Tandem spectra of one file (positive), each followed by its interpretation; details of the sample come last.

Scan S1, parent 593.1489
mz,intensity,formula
341.064,29,C18H13O7+
395.075,53,C21H15O8+ (C6H14O7 lost)
425.086,45,C22H17O9+ (C5H12O6 lost)
437.086,25,
443.096,52,C22H19O10+ (C5H10O5 lost)
455.097,30,C23H19O10+ (C4H10O5 lost)
473.107,100,C23H21O11+ (C4H8O4 lost)
497.107,55,C25H21O11+ (C2H8O4 lost)
515.116,34,
527.119,34,C26H23O12+ (CH6O3 lost)
539.117,36,C27H23O12+ (3 H2O lost)
557.128,40,C27H25O13+ (2 H2O lost)
575.138,34,C27H27O14+ (H2O lost)
593.147,42,C27H29O15+ precursor
Call: Likely formula C27H28O15 ([M+H]+, ion C27H29O15+). Estimated probability 0.92. It comes off at 215 s.

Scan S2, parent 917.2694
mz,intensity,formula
177.054,100,C10H9O3+
283.059,34,C16H11O5+
313.070,55,C17H13O6+
337.070,48,C19H13O6+
367.080,22,C20H15O7+
379.080,30,C21H15O7+
397.091,36,C21H17O8+
415.102,23,C21H19O9+
621.159,20,C32H29O13+
651.169,28,C33H31O14+
705.180,18,C36H33O15+
735.190,18,C37H35O16+ (C6H14O6 lost)
753.201,40,C37H37O17+ (C6H12O5 lost)
771.211,18,C37H39O18+ (C6H10O4 lost)
Call: Composition C43H49O22+; not identified further. Likely class: Flavonoids. Estimated probability 1.00. It comes off at 268 s.

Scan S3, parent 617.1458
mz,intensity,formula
407.073,5,C20H16NaO8+
437.084,5,C21H18NaO9+ (C6H12O6 lost)
453.078,8,C21H18NaO10+ (C6H12O5 lost)
471.090,12,C21H20NaO11+ (C6H10O4 lost)
479.094,27,C23H20NaO10+ (C4H10O5 lost)
491.094,5,
497.105,31,C23H22NaO11+ (C4H8O4 lost)
509.104,25,C24H22NaO11+ (C3H8O4 lost)
521.104,5,
527.114,18,C24H24NaO12+ (C3H6O3 lost)
563.113,13,
581.125,34,
599.136,100,C27H28NaO14+ (H2O lost)
617.146,91,C27H30NaO15+ precursor
Call: Composition C27H30NaO15+; not identified further. Estimated probability 1.00. It comes off at 227 s.

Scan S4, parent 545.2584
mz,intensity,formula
85.029,20,C4H5O2+
153.091,16,C9H13O2+
165.091,20,C10H13O2+
239.179,16,C18H23+
255.173,18,
261.148,22,C16H21O3+
283.168,38,C19H23O2+
301.179,44,C19H25O3+
311.163,30,
319.190,77,C19H27O4+
329.173,41,
337.200,32,C19H29O5+
347.184,100,C20H27O5+ (C6H14O7 lost)
365.195,78,C20H29O6+ (C6H12O6 lost)
Call: Likely formula C26H40O12 ([M+H]+, ion C26H41O12+). Estimated probability 0.92. It comes off at 241 s.
Ranked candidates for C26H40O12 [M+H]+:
Cinncassiol A 19-glucoside, CC1=C(C(C)COC2OC(CO)C(O)C(O)C2O)CC2(O)C3(C)CC(=O)OC4(C(O)C(C)CCC34O)C12O, p=6%
CC1=C(C(C)COC2OC(CO)C(O)C(O)C2O)CC2(O)C3(C)CC(=O)OC4C(C)CCC3(O)C4(O)C12O, p=4%
something else, p=90%

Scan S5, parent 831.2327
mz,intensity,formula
175.038,11,C10H7O3+
207.065,100,C11H11O4+
313.070,13,C17H13O6+
343.080,17,C18H15O7+
351.107,7,C17H19O8+
367.080,9,C20H15O7+
369.119,4,C17H21O9+
397.091,7,C21H17O8+
409.090,9,C22H17O8+
427.103,8,C22H19O9+
445.112,8,C22H21O10+
Call: Likely formula C39H42O20 ([M+H]+, ion C39H43O20+). Estimated probability 0.98. It comes off at 267 s.
Ranked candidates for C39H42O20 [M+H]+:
7-O-(6-sinapoylglucosyl)isoscoparin, COc1cc(-c2cc(=O)c3c(O)c(C4OC(CO)C(O)C(O)C4O)c(OC4OC(COC(=O)C=Cc5cc(OC)c(O)c(OC)c5)C(O)C(O)C4O)cc3o2)ccc1O, p=22%
COc1cc(-c2cc(=O)c3c(O)c(C4OC(CO)C(O)C(O)C4OC4OC(COC(=O)C=Cc5cc(OC)c(O)c(OC)c5)C(O)C(O)C4O)c(O)cc3o2)ccc1O (in silico), p=12%
something else, p=66%

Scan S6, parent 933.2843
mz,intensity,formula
85.029,12,C4H5O2+
313.070,21,C17H13O6+
343.080,100,C18H15O7+
367.080,23,C20H15O7+
379.080,7,C21H15O7+
397.091,31,C21H17O8+
409.091,16,C22H17O8+
427.101,25,C22H19O9+
445.112,45,C22H21O10+
463.122,18,C22H23O11+
607.164,12,C28H31O15+
625.174,17,C28H33O16+
769.212,4,
787.226,6,C34H43O21+ (C6H10O4 lost)
Call: Likely formula C40H52O25 ([M+H]+, ion C40H53O25+). Estimated probability 0.95. It comes off at 254 s.

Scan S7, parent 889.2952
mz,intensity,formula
85.029,11,C4H5O2+
127.039,3,
129.054,3,
145.049,5,C6H9O4+
257.080,78,C15H13O4+
281.080,4,C17H13O4+
299.091,5,C17H15O5+
419.133,100,C21H23O9+
461.144,4,C23H25O10+
Call: Composition C39H53O23+; not identified further. Likely class: Flavonoids. Estimated probability 0.97. It comes off at 253 s.

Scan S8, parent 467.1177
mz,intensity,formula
137.023,100,C7H5O3+
179.034,44,C9H7O4+
193.049,13,C10H9O4+
195.029,25,C9H7O5+
205.049,17,C11H9O4+
219.028,44,C11H7O5+
249.039,21,C12H9O6+
261.039,24,C13H9O6+
279.050,17,C13H11O7+ (C8H12O5 lost)
297.060,41,C13H13O8+ (C8H10O4 lost)
299.053,17,
311.054,16,
329.065,40,C17H13O7+ (C4H10O5 lost)
383.075,18,C20H15O8+ (CH8O4 lost)
Call: Likely formula C21H22O12 ([M+H]+, ion C21H23O12+). Estimated probability 0.99. It comes off at 225 s.

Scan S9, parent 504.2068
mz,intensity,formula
97.065,10,C6H9O+
115.075,4,C6H11O2+
193.049,10,C10H9O4+
195.028,11,C9H7O5+
219.064,6,C12H11O4+
221.044,30,C11H9O5+
245.080,60,C14H13O4+
247.060,8,C13H11O5+
263.091,27,C14H15O5+
265.070,15,C13H13O6+
271.096,53,C16H15O4+
289.106,73,
307.117,100,C16H19O6+ (C6H15NO6 lost)
325.128,65,C16H21O7+ (C6H13NO5 lost)
Call: Likely formula C22H30O12 ([M+NH4]+, ion C22H34NO12+). Estimated probability 0.99. It comes off at 238 s.

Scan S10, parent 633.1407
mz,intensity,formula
393.057,5,C19H14NaO8+
423.068,4,C20H16NaO9+
471.083,3,
477.076,5,
495.088,22,C23H20NaO11+ (C4H10O5 lost)
507.089,5,
513.099,28,C23H22NaO12+ (C4H8O4 lost)
525.097,21,
537.100,7,
543.111,16,
579.102,12,
597.121,24,
615.131,100,C27H28NaO15+ (H2O lost)
633.141,79,C27H30NaO16+ precursor
Call: Composition C27H30NaO16+; not identified further. Likely class: Flavonoids. Estimated probability 0.99. It comes off at 215 s.

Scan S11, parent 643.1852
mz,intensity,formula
151.039,100,C8H7O3+
193.049,42,C10H9O4+
339.071,36,C15H15O9+
355.080,19,C19H15O7+
367.081,19,
393.082,23,C18H17O10+
405.081,16,C19H17O10+
409.090,24,
423.091,21,C19H19O11+
439.102,19,
441.101,22,C19H21O12+
457.114,18,
469.112,17,
487.122,38,
Call: Likely formula C28H34O17 ([M+H]+, ion C28H35O17+). Estimated probability 0.97. It comes off at 223 s.

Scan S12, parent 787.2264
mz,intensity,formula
85.029,16,C4H5O2+
127.039,5,C6H7O3+
313.070,28,C17H13O6+
343.080,100,C18H15O7+
367.080,28,C20H15O7+
379.081,9,C21H15O7+
389.185,9,
397.091,26,C21H17O8+
409.090,18,C22H17O8+
427.102,26,C22H19O9+
445.113,33,C22H21O10+
463.123,10,C22H23O11+
575.258,7,
607.161,6,
Call: Likely formula C34H42O21 ([M+H]+, ion C34H43O21+). Estimated probability 0.97. It comes off at 257 s.

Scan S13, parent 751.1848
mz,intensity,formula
567.125,34,
583.123,47,
595.123,57,C21H27N2O18+ (C8H9FO2 lost)
601.133,100,
613.130,65,
631.142,54,
637.134,64,
655.145,53,
667.142,28,C28H28FN2O16+ (CH8O4 lost)
679.148,32,C25H31N2O20+ (C4H5F lost)
685.151,27,C28H30FN2O17+ (CH6O3 lost)
697.156,38,C29H30FN2O17+ (3 H2O lost)
715.166,26,C29H32FN2O18+ (2 H2O lost)
733.174,31,C29H34FN2O19+ (H2O lost)
Call: Level 4: C29H35FN2O20 | [M+H]+. It comes off at 261 s.

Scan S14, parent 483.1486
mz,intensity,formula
121.065,84,C8H9O+
123.044,24,C7H7O2+
169.049,32,C8H9O4+
193.049,25,C10H9O4+
195.029,54,C9H7O5+
199.075,27,C13H11O2+
205.049,48,C11H9O4+
243.028,33,C13H7O5+
245.080,60,C14H13O4+
271.097,52,C16H15O4+
289.106,100,C16H17O5+ (C6H10O7 lost)
429.117,52,C22H21O9+ (3 H2O lost)
447.125,90,
465.129,53,
Call: Likely formula C22H26O12 ([M+H]+, ion C22H27O12+). Likely class: Organooxygen compounds. Estimated probability 0.98. It comes off at 248 s.

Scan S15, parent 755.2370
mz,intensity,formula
71.050,29,C4H7O+
85.029,47,C4H5O2+
129.055,25,C6H9O3+
301.070,23,C16H13O6+
313.070,43,C17H13O6+
343.080,93,C18H15O7+
367.080,57,C20H15O7+
379.079,9,
397.091,63,C21H17O8+
409.091,29,C22H17O8+
427.101,40,C22H19O9+
445.112,84,C22H21O10+
463.123,100,C22H23O11+
609.180,11,C28H33O15+ (C6H10O4 lost)
Call: Likely formula C34H42O19 ([M+H]+, ion C34H43O19+). Estimated probability 0.99. It comes off at 264 s.

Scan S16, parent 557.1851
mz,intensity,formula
85.029,10,C4H5O2+
127.039,4,C6H7O3+
145.049,5,C6H9O4+
215.070,7,C13H11O3+
233.080,100,C13H13O4+
245.080,12,C14H13O4+
257.080,19,C15H13O4+
275.091,24,C15H15O5+
299.091,17,C17H15O5+
311.091,4,
341.101,8,
359.112,8,C19H19O7+ (C6H14O7 lost)
377.122,7,C19H21O8+ (C6H12O6 lost)
395.133,3,C19H23O9+ (C6H10O5 lost)
Call: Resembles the [M+H]+ spectrum of Torachrysone 8-O-|A-D-glucoside (COc1cc(OC2OC(COC3OC(CO)C(O)C(O)C3O)C(O)C(O)C2O)c2c(O)c(C(C)=O)c(C)cc2c1, m/z 571.2021); the precursor differs by -CH2. Likely C25H32O14, observed as [M+H]+. Reads as one CH2 fewer (demethylated form or lower homolog). The scaffold is a hypothesis. It comes off at 248 s.

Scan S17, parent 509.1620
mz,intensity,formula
203.052,12,C6H12NaO6+
285.109,10,C15H18NaO4+
311.088,9,C16H16NaO5+ (C6H14O7 lost)
329.099,100,C16H18NaO6+ (C6H12O6 lost)
509.162,77,C22H30NaO12+ precursor
Call: Likely formula C22H30O12 ([M+Na]+, ion C22H30NaO12+). Estimated probability 0.96. It comes off at 236 s.

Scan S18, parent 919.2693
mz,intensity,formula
85.029,15,C4H5O2+
127.039,5,C6H7O3+
299.055,19,C16H11O6+
329.065,100,C17H13O7+
353.064,25,
365.065,11,C20H13O7+
383.075,38,C20H15O8+
395.073,16,
413.087,26,C21H17O9+
431.096,56,C21H19O10+
449.108,18,C21H21O11+
593.149,12,C27H29O15+
611.161,19,C27H31O16+
718.409,4,
Call: Likely formula C39H50O25 ([M+H]+, ion C39H51O25+). Estimated probability 0.97. It comes off at 232 s.

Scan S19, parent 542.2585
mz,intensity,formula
85.029,6,C4H5O2+
119.085,11,C9H11+
135.080,13,C9H11O+
165.091,12,C10H13O2+
183.101,36,C10H15O3+
253.157,6,
263.142,8,C19H19O+
281.153,27,C19H21O2+
299.163,43,C19H23O3+
309.148,8,
317.174,12,C19H25O4+
327.158,21,
345.169,29,C20H25O5+ (C6H15NO6 lost)
363.179,100,C20H27O6+ (C6H13NO5 lost)
Call: Likely formula C26H36O11 ([M+NH4]+, ion C26H40NO11+). Estimated probability 0.99. It comes off at 234 s.

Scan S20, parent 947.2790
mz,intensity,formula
207.065,100,C11H11O4+
283.059,27,C16H11O5+
313.070,38,C17H13O6+
337.070,37,C19H13O6+
367.080,13,C20H15O7+
379.080,29,C21H15O7+
397.091,29,C21H17O8+
415.101,17,C21H19O9+
651.169,23,C33H31O14+
681.180,24,C34H33O15+
705.180,17,C36H33O15+
735.189,21,C37H35O16+
765.199,20,C38H37O17+ (C6H14O6 lost)
783.211,37,C38H39O18+ (C6H12O5 lost)
Call: Likely formula C44H50O23 ([M+H]+, ion C44H51O23+). Likely class: Flavonoids. Estimated probability 0.99. It comes off at 265 s.

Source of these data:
Species: Senna alexandrina
Mass spectrometer: Orbitrap Fusion
Setting: botanical garden, adult live plants
Material: flower
Study: UM Matthaei botanical garden & Herbarium
